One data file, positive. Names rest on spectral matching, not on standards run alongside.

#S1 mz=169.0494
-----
169.0495 71 precursor
155.0356 5
154.0281 4
151.1137 5
142.0581 11
141.0546 100 C7H9O3+ (loss of CO)
127.0407 5
126.0312 21 C6H6O3+•
125.0977 5
125.0598 10 C7H9O2+ (loss of CO2)
123.1172 8
123.0820 8
111.0819 4
111.0444 18 C6H7O2+ (loss of C2H2O2)
111.0093 4
109.1015 8
109.0649 9
109.0287 33 C6H5O2+ (loss of C2H4O2)
107.0858 13
97.0662 6
95.0859 16
93.0713 6
89.0714 21
85.0298 6
83.0861 7
83.0505 6
81.0706 9 C6H9+ (loss of C2O4)
81.0342 8 C5H5O+ (loss of C3H4O3)
-----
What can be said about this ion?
C8H9O4+; most likely C8H8O4 as [M+H]+. No structure assigned. Estimated probability 0.97. Retention 4 s.
Possible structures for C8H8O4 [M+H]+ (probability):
  2,6-Dimethoxyquinone, COC1=CC(=O)C=C(OC)C1=O: 16%
  2,5-Dimethoxy-1,4-benzoquinone, COC1=CC(=O)C(OC)=CC1=O: 13%
  3,5-dimethoxycyclohexa-3,5-diene-1,2-dione, COC1=CC(=O)C(=O)C(OC)=C1: 4%
  4,5-dimethoxycyclohexa-3,5-diene-1,2-dione, COC1=CC(=O)C(=O)C=C1OC: 3%
  not listed: 64%

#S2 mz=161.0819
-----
161.0840 96 precursor
148.0634 3
145.0655 8
135.1183 3
135.0816 9
134.0726 19 C7H8N3+ (loss of HCN)
134.0623 4
133.1028 12
133.0649 33
121.0647 38 C6H7N3+•
120.0559 100 C6H6N3+ (loss of C2H3N)
119.0869 4
119.0621 13
117.0714 14
111.0569 5
108.0573 4
107.0865 6
107.0615 6 C6H7N2+ (loss of C2H2N2)
107.0501 4
105.0702 22
105.0339 67
96.0447 20
95.0610 21 C5H7N2+ (loss of C3H2N2)
93.9985 3
93.0452 52 C5H5N2+ (loss of C3H4N2)
91.0554 4
79.0553 3
79.0296 19 C4H3N2+ (loss of C4H6N2)
-----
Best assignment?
Ion formula C8H9N4+; adduct and structure open. Estimated probability 0.97. Retention 7 s.

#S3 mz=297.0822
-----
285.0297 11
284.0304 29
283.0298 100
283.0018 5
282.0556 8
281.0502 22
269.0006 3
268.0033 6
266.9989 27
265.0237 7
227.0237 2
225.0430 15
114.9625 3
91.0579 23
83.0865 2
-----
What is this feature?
Not annotated. Retention 14 s.

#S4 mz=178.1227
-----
178.1225 100 precursor
174.9873 5
172.9525 6
161.0616 2
159.9714 1
155.9749 6
154.9438 2
149.9860 1
147.0458 4
132.9712 4
132.9601 2
131.9759 4
128.9527 1
120.0529 5
119.0494 47 C8H7O+ (loss of C3H9N)
113.9652 2
105.0349 2
91.0547 14 C7H7+ (loss of C4H9NO)
90.9490 1
88.0229 2
-----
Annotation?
Ion formula C11H16NO+; adduct and structure open. Estimated probability 1.00. Retention 34 s.

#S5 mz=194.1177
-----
194.1176 100 precursor
190.9659 2
188.9251 4
172.9777 4
172.9548 3
170.9756 7
170.9163 2
154.9434 2
149.9636 3
142.9802 3
141.9705 4
137.0612 1
136.0477 4
135.0441 44 C8H7O2+ (loss of C3H9N)
133.0876 3
131.9527 2
125.9655 1
113.9641 3
109.9603 2
107.0507 3
93.0709 1
89.0603 11
82.9347 1
-----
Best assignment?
Ion formula C11H16NO2+; adduct and structure open. Estimated probability 0.90. Retention 37 s.

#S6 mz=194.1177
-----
194.1175 100 precursor
188.9272 1
172.9530 3
170.9731 4
142.9798 2
141.9722 1
136.0473 5
135.0441 49 C8H7O2+ (loss of C3H9N)
133.0876 3
109.9602 1
107.0496 3 C7H7O+ (loss of C4H9NO)
89.0602 7
-----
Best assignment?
Ion formula C11H16NO2+; adduct and structure open. Estimated probability 0.99. Retention 59 s.

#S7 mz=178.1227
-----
178.1226 100 precursor
174.9876 2
172.9549 3
162.0936 6
161.0614 2
155.9772 2
152.1069 25 C9H14NO+ (loss of C2H2)
147.0460 2
136.1135 1
124.0770 1
121.0661 2
120.0528 4
119.0494 44 C8H7O+ (loss of C3H9N)
105.0350 2
98.9851 2
91.0547 12 C7H7+ (loss of C4H9NO)
88.0228 2
-----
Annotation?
Ion formula C11H16NO+; adduct and structure open. Estimated probability 1.00. Retention 109 s.
Possible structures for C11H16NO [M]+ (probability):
  trimethyl(phenacyl)azanium, C[N+](C)(C)CC(=O)c1ccccc1: 15%
  [(E)-2-(4-hydroxyphenyl)ethenyl]-trimethylazanium, C[N+](C)(C)C=Cc1ccc(O)cc1: 5%
  trimethyl-(4-methylbenzoyl)azanium, Cc1ccc(C(=O)[N+](C)(C)C)cc1: 3%
  not listed: 77%

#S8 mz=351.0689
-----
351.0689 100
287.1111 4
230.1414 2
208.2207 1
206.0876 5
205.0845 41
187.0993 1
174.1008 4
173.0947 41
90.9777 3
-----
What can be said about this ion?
No confident match or formula. Retention 139 s.

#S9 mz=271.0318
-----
271.0314 15 precursor
248.9035 2
192.9109 3
158.0069 3
157.0147 7
156.0113 100 C6H6NO2S+ from *S(=O)(=O)c1ccc(N)cc1
116.0281 4 C3H6N3S+
110.0606 3
109.0482 3
108.0447 33 C6H6NO+
92.0499 15 C6H6N+ from *c1ccc(N)cc1
84.9611 2
-----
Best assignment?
[M+H]+, C9H10N4O2S2, Nc1ccc(S(=O)(=O)Nc2nnc(C)s2)cc1, sulfamethizole [level 2] Regioisomers cannot be ruled out by MS2. Retention 148 s.

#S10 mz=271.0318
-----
271.0316 17 precursor
266.9148 3
248.9040 3
210.9241 3
192.9105 5
158.0091 3 C6H8NS2+
157.0151 8
156.0113 100 C6H6NO2S+ from *S(=O)(=O)c1ccc(N)cc1
116.0292 4
110.0614 3
109.0490 2
108.0447 29 C6H6NO+
92.0499 14 C6H6N+ from *c1ccc(N)cc1
84.9611 3
-----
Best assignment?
C9H10N4O2S2, seen as [M+H]+. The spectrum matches sulfamethizole, s1c(C)nnc1NS(=O)(=O)c1ccc(N)cc1 (MSI level 2). Stereochemistry is not determined. Retention 172 s.

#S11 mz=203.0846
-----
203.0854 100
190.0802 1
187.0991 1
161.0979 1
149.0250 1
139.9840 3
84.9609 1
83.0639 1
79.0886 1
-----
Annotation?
Not annotated. Retention 227 s.

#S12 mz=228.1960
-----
228.1967 21 precursor
212.0687 17
211.1725 12
194.1648 8
193.1586 25 C13H21O+ (loss of H2O + NH3)
176.1541 11
175.1482 74 C13H19+ (loss of 2 H2O + NH3)
151.1503 10
149.1343 8
148.0879 5
147.1185 12
137.0982 9
135.1184 9
133.1012 20 C10H13+ (loss of C3H13NO2)
123.0820 9
121.1027 4
119.0857 18 C9H11+
111.0820 12
109.1015 64 C8H13+
107.0869 8
105.0711 5 C8H9+
97.1016 30 C7H13+
97.0663 11
96.0903 10
95.0860 100 C7H11+
93.0713 14
83.0861 35 C6H11+
81.0713 42
-----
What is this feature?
Ion formula C13H26NO2+; adduct and structure open. Estimated probability 1.00. Retention 252 s.

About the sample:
Mass spectrometer: Q Exactive
Preparation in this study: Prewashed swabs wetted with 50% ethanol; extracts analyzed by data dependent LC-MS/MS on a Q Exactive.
Run type: pooled QC
Dataset: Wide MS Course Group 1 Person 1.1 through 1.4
